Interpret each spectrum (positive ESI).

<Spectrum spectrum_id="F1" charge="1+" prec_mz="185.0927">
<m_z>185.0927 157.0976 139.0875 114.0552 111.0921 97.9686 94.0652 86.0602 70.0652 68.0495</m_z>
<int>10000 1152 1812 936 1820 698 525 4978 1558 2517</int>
<assignment>"C8H13N2O3+ (precursor)" "C7H13N2O2+ (CO lost)" "C7H11N2O+ (CH2O2 lost)" "C5H8NO2+ (C3H5NO lost)" "C6H11N2+ (C2H2O3 lost)" "" "C6H8N+ (C2H5NO3 lost)" "C4H8NO+ (C4H5NO2 lost)" "C4H8N+" "C4H6N+"</assignment>
</Spectrum>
Likely formula C8H12N2O3 ([M+H]+, ion C8H13N2O3+). Class: Carboxylic acids and derivatives. Observed at 2.1 min.
Ranked candidates for C8H12N2O3 [M+H]+: 0.47 S,R,R-cyclo(Ala, OHPro), CC1N=C(O)C2CC(O)CN2C1=O; 0.08 CN1CC(=O)N2CC(O)CC2C1=O; 0.03 CC1NC(=O)C2C(O)CCN2C1=O (in silico); 0.42 other

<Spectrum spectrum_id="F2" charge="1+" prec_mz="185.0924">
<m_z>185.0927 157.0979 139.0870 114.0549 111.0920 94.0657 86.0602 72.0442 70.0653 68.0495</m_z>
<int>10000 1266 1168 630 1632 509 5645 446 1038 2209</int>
<assignment>"C8H13N2O3+ (precursor)" "C7H13N2O2+ (CO lost)" "C7H11N2O+ (CH2O2 lost)" "C5H8NO2+ (C3H5NO lost)" "C6H11N2+ (C2H2O3 lost)" "C6H8N+ (C2H5NO3 lost)" "C4H8NO+ (C4H5NO2 lost)" "C3H6NO+" "C4H8N+" "C4H6N+"</assignment>
</Spectrum>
Likely formula C8H12N2O3 ([M+H]+, ion C8H13N2O3+). Class: Carboxylic acids and derivatives. Observed at 2.2 min.
Ranked candidates for C8H12N2O3 [M+H]+: 0.47 S,R,R-cyclo(Ala, OHPro), CC1N=C(O)C2CC(O)CN2C1=O; 0.08 CN1CC(=O)N2CC(O)CC2C1=O; 0.03 CC1NC(=O)C2C(O)CCN2C1=O (in silico); 0.42 other

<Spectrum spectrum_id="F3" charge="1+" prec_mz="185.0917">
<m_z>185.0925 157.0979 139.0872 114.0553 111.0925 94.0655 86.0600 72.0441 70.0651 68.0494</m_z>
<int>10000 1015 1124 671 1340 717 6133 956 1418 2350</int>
<assignment>"C8H13N2O3+ (precursor)" "C7H13N2O2+ (CO lost)" "C7H11N2O+ (CH2O2 lost)" "C5H8NO2+ (C3H5NO lost)" "C6H11N2+ (C2H2O3 lost)" "C6H8N+ (C2H5NO3 lost)" "C4H8NO+ (C4H5NO2 lost)" "C3H6NO+" "C4H8N+" "C4H6N+"</assignment>
</Spectrum>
Likely formula C8H12N2O3 ([M+H]+, ion C8H13N2O3+). Class: Carboxylic acids and derivatives. Observed at 2.2 min.
Ranked candidates for C8H12N2O3 [M+H]+: 0.47 S,R,R-cyclo(Ala, OHPro), CC1N=C(O)C2CC(O)CN2C1=O; 0.08 CN1CC(=O)N2CC(O)CC2C1=O; 0.03 CC1NC(=O)C2C(O)CCN2C1=O (in silico); 0.42 other

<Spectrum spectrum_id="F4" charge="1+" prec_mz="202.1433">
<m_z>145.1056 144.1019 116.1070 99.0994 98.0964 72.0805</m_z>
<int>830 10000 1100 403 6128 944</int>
<assignment>"" "C7H14NO2+ (C3H6O lost)" "C6H14NO+ (C4H6O2 lost)" "" "C6H12N+" "C4H10N+"</assignment>
</Spectrum>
Likely formula C10H19NO3 ([M+H]+, ion C10H20NO3+). Observed at 2.2 min.

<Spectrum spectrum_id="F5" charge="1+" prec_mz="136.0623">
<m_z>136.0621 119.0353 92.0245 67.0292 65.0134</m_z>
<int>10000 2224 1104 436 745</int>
<assignment>"C5H6N5+ (precursor)" "C5H3N4+ (NH3 lost)" "C4H2N3+ (CH4N2 lost)" "C3H3N2+ (C2H3N3 lost)" "C3HN2+ (C2H5N3 lost)"</assignment>
</Spectrum>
Composition C5H6N5+; not identified further. Observed at 2.4 min.

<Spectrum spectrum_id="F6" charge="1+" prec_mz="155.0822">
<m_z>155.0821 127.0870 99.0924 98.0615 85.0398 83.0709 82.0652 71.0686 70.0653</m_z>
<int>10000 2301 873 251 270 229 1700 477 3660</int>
<assignment>"C7H11N2O2+ (precursor)" "C6H11N2O+ (CO lost)" "C5H11N2+ (C2O2 lost)" "" "C3H5N2O+ (C4H6O lost)" "" "C5H8N+ (C2H3NO2 lost)" "" "C4H8N+ (C3H3NO2 lost)"</assignment>
</Spectrum>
[M+H]+ of C7H10N2O2: Cyclo-prolylglycine, O=C1NCC(=O)N2CCCC12, or an isomer much like it. Class: Carboxylic acids and derivatives. Observed at 2.5 min.
Ranked candidates for C7H10N2O2 [M+H]+: 0.91 Cyclo-prolylglycine, O=C1NCC(=O)N2CCCC12; 0.09 other

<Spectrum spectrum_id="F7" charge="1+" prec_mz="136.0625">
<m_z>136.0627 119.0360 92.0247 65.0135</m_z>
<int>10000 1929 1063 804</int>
<assignment>"C5H6N5+ (precursor)" "C5H3N4+ (NH3 lost)" "C4H2N3+ (CH4N2 lost)" "C3HN2+ (C2H5N3 lost)"</assignment>
</Spectrum>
Composition C5H6N5+; not identified further. Class: Imidazopyrimidines. Observed at 2.5 min.

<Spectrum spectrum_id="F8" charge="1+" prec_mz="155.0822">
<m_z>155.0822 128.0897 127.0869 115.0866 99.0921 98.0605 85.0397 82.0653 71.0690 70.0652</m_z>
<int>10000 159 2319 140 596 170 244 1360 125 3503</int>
<assignment>"C7H11N2O2+ (precursor)" "" "C6H11N2O+ (CO lost)" "" "C5H11N2+ (C2O2 lost)" "C5H8NO+ (C2H3NO lost)" "C3H5N2O+ (C4H6O lost)" "C5H8N+ (C2H3NO2 lost)" "" "C4H8N+ (C3H3NO2 lost)"</assignment>
</Spectrum>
[M+H]+ of C7H10N2O2: Cyclo-prolylglycine, O=C1NCC(=O)N2CCCC12, or an isomer much like it. Class: Carboxylic acids and derivatives. Observed at 2.5 min.
Ranked candidates for C7H10N2O2 [M+H]+: 0.92 Cyclo-prolylglycine, O=C1NCC(=O)N2CCCC12; 0.08 other

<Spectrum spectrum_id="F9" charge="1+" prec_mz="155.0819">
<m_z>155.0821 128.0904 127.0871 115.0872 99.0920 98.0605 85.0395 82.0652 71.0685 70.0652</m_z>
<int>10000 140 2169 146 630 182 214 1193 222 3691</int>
<assignment>"C7H11N2O2+ (precursor)" "" "C6H11N2O+ (CO lost)" "" "C5H11N2+ (C2O2 lost)" "C5H8NO+ (C2H3NO lost)" "C3H5N2O+ (C4H6O lost)" "C5H8N+ (C2H3NO2 lost)" "" "C4H8N+ (C3H3NO2 lost)"</assignment>
</Spectrum>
[M+H]+ of C7H10N2O2: Cyclo-prolylglycine, O=C1NCC(=O)N2CCCC12, or an isomer much like it. Class: Carboxylic acids and derivatives. Observed at 2.5 min.
Ranked candidates for C7H10N2O2 [M+H]+: 0.91 Cyclo-prolylglycine, O=C1NCC(=O)N2CCCC12; 0.09 other

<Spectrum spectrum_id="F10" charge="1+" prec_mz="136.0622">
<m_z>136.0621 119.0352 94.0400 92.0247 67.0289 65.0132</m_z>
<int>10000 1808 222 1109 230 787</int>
<assignment>"C5H6N5+ (precursor)" "C5H3N4+ (NH3 lost)" "C4H4N3+ (CH2N2 lost)" "C4H2N3+ (CH4N2 lost)" "C3H3N2+ (C2H3N3 lost)" "C3HN2+ (C2H5N3 lost)"</assignment>
</Spectrum>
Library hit: Adenine; C5H5N5; [M+H]+; Nc1nc[nH]c2ncnc1-2. Compound class: Organoheterocyclic compounds / Imidazopyrimidines. Observed at 2.5 min.

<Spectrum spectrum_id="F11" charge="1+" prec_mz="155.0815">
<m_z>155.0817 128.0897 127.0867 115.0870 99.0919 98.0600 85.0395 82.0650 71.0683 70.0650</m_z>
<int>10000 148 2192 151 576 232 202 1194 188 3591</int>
<assignment>"C7H11N2O2+ (precursor)" "" "C6H11N2O+ (CO lost)" "" "C5H11N2+ (C2O2 lost)" "C5H8NO+ (C2H3NO lost)" "C3H5N2O+ (C4H6O lost)" "C5H8N+ (C2H3NO2 lost)" "" "C4H8N+ (C3H3NO2 lost)"</assignment>
</Spectrum>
[M+H]+ of C7H10N2O2: Cyclo-prolylglycine, O=C1NCC(=O)N2CCCC12, or an isomer much like it. Class: Carboxylic acids and derivatives. Observed at 2.5 min.
Ranked candidates for C7H10N2O2 [M+H]+: 0.91 Cyclo-prolylglycine, O=C1NCC(=O)N2CCCC12; 0.09 other

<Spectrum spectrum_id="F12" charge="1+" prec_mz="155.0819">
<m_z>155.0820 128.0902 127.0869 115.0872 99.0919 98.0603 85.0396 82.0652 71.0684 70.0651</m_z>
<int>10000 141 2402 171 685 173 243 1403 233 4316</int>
<assignment>"C7H11N2O2+ (precursor)" "" "C6H11N2O+ (CO lost)" "" "C5H11N2+ (C2O2 lost)" "" "C3H5N2O+ (C4H6O lost)" "C5H8N+ (C2H3NO2 lost)" "" "C4H8N+ (C3H3NO2 lost)"</assignment>
</Spectrum>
[M+H]+ of C7H10N2O2: Cyclo-prolylglycine, O=C1NCC(=O)N2CCCC12, or an isomer much like it. Class: Carboxylic acids and derivatives. Observed at 2.6 min.
Ranked candidates for C7H10N2O2 [M+H]+: 0.91 Cyclo-prolylglycine, O=C1NCC(=O)N2CCCC12; 0.09 other

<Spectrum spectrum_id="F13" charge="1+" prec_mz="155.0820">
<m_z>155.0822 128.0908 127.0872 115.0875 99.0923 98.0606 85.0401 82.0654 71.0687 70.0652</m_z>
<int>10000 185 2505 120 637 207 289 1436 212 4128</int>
<assignment>"C7H11N2O2+ (precursor)" "" "C6H11N2O+ (CO lost)" "" "C5H11N2+ (C2O2 lost)" "C5H8NO+ (C2H3NO lost)" "C3H5N2O+ (C4H6O lost)" "C5H8N+ (C2H3NO2 lost)" "" "C4H8N+ (C3H3NO2 lost)"</assignment>
</Spectrum>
[M+H]+ of C7H10N2O2: Cyclo-prolylglycine, O=C1NCC(=O)N2CCCC12, or an isomer much like it. Class: Carboxylic acids and derivatives. Observed at 2.6 min.
Ranked candidates for C7H10N2O2 [M+H]+: 0.91 Cyclo-prolylglycine, O=C1NCC(=O)N2CCCC12; 0.09 other

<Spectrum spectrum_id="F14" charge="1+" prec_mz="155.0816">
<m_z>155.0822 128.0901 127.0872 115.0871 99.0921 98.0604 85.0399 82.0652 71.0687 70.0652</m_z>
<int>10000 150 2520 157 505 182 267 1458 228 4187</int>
<assignment>"C7H11N2O2+ (precursor)" "" "C6H11N2O+ (CO lost)" "" "C5H11N2+ (C2O2 lost)" "C5H8NO+ (C2H3NO lost)" "C3H5N2O+ (C4H6O lost)" "C5H8N+ (C2H3NO2 lost)" "" "C4H8N+ (C3H3NO2 lost)"</assignment>
</Spectrum>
[M+H]+ of C7H10N2O2: Cyclo-prolylglycine, O=C1NCC(=O)N2CCCC12, or an isomer much like it. Class: Carboxylic acids and derivatives. Observed at 2.6 min.
Ranked candidates for C7H10N2O2 [M+H]+: 0.91 Cyclo-prolylglycine, O=C1NCC(=O)N2CCCC12; 0.09 other

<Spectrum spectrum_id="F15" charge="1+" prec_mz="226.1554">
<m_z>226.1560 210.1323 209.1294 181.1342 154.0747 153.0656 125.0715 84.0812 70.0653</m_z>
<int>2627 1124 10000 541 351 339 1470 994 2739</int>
<assignment>"C11H20N3O2+ (precursor)" "" "C11H17N2O2+ (NH3 lost)" "C10H17N2O+ (CH3NO lost)" "" "" "C6H9N2O+" "C5H10N+" "C4H8N+"</assignment>
</Spectrum>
Likely formula C11H19N3O2 ([M+H]+, ion C11H20N3O2+). Class: Carboxylic acids and derivatives. Observed at 2.6 min.
Ranked candidates for C11H19N3O2 [M+H]+: 0.30 NCCCCC1NC(=O)C2CCCN2C1=O; 0.70 other

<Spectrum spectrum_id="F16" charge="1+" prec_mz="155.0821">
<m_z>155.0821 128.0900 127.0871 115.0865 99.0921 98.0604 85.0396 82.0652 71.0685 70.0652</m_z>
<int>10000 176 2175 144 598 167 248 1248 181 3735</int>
<assignment>"C7H11N2O2+ (precursor)" "" "C6H11N2O+ (CO lost)" "" "C5H11N2+ (C2O2 lost)" "C5H8NO+ (C2H3NO lost)" "C3H5N2O+ (C4H6O lost)" "C5H8N+ (C2H3NO2 lost)" "" "C4H8N+ (C3H3NO2 lost)"</assignment>
</Spectrum>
[M+H]+ of C7H10N2O2: Cyclo-prolylglycine, O=C1NCC(=O)N2CCCC12, or an isomer much like it. Class: Carboxylic acids and derivatives. Observed at 2.7 min.
Ranked candidates for C7H10N2O2 [M+H]+: 0.91 Cyclo-prolylglycine, O=C1NCC(=O)N2CCCC12; 0.09 other

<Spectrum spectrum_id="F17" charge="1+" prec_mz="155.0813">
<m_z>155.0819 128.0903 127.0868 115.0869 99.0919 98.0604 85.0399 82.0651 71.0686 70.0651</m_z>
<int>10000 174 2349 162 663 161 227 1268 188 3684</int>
<assignment>"C7H11N2O2+ (precursor)" "" "C6H11N2O+ (CO lost)" "" "C5H11N2+ (C2O2 lost)" "C5H8NO+ (C2H3NO lost)" "C3H5N2O+ (C4H6O lost)" "C5H8N+ (C2H3NO2 lost)" "" "C4H8N+ (C3H3NO2 lost)"</assignment>
</Spectrum>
[M+H]+ of C7H10N2O2: Cyclo-prolylglycine, O=C1NCC(=O)N2CCCC12, or an isomer much like it. Class: Carboxylic acids and derivatives. Observed at 2.7 min.
Ranked candidates for C7H10N2O2 [M+H]+: 0.91 Cyclo-prolylglycine, O=C1NCC(=O)N2CCCC12; 0.09 other

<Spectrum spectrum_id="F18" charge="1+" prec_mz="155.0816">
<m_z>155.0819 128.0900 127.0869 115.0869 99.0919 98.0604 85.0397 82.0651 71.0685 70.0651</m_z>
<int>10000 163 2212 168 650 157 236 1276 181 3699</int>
<assignment>"C7H11N2O2+ (precursor)" "" "C6H11N2O+ (CO lost)" "" "C5H11N2+ (C2O2 lost)" "C5H8NO+ (C2H3NO lost)" "C3H5N2O+ (C4H6O lost)" "C5H8N+ (C2H3NO2 lost)" "" "C4H8N+ (C3H3NO2 lost)"</assignment>
</Spectrum>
[M+H]+ of C7H10N2O2: Cyclo-prolylglycine, O=C1NCC(=O)N2CCCC12, or an isomer much like it. Class: Carboxylic acids and derivatives. Observed at 2.7 min.
Ranked candidates for C7H10N2O2 [M+H]+: 0.91 Cyclo-prolylglycine, O=C1NCC(=O)N2CCCC12; 0.09 other

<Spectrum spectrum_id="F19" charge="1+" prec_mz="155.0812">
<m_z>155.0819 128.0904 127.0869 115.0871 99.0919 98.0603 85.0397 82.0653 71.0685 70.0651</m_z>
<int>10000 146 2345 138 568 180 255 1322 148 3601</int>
<assignment>"C7H11N2O2+ (precursor)" "" "C6H11N2O+ (CO lost)" "" "C5H11N2+ (C2O2 lost)" "C5H8NO+ (C2H3NO lost)" "C3H5N2O+ (C4H6O lost)" "C5H8N+ (C2H3NO2 lost)" "" "C4H8N+ (C3H3NO2 lost)"</assignment>
</Spectrum>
[M+H]+ of C7H10N2O2: Cyclo-prolylglycine, O=C1NCC(=O)N2CCCC12, or an isomer much like it. Class: Carboxylic acids and derivatives. Observed at 2.8 min.
Ranked candidates for C7H10N2O2 [M+H]+: 0.91 Cyclo-prolylglycine, O=C1NCC(=O)N2CCCC12; 0.09 other

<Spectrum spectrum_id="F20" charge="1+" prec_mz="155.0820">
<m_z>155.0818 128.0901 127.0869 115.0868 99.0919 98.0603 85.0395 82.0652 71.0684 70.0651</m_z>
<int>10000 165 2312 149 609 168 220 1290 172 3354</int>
<assignment>"C7H11N2O2+ (precursor)" "" "C6H11N2O+ (CO lost)" "" "C5H11N2+ (C2O2 lost)" "C5H8NO+ (C2H3NO lost)" "C3H5N2O+ (C4H6O lost)" "C5H8N+ (C2H3NO2 lost)" "" "C4H8N+ (C3H3NO2 lost)"</assignment>
</Spectrum>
[M+H]+ of C7H10N2O2: Cyclo-prolylglycine, O=C1NCC(=O)N2CCCC12, or an isomer much like it. Class: Carboxylic acids and derivatives. Observed at 2.8 min.
Ranked candidates for C7H10N2O2 [M+H]+: 0.91 Cyclo-prolylglycine, O=C1NCC(=O)N2CCCC12; 0.09 other

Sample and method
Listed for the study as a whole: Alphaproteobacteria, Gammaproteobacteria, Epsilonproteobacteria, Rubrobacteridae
Acquired on: maXis
Run details: material: bacterial cells; extract: acetone extract of biomass; method: C18 reversed phase, positive ESI, maXis QToF
Dataset: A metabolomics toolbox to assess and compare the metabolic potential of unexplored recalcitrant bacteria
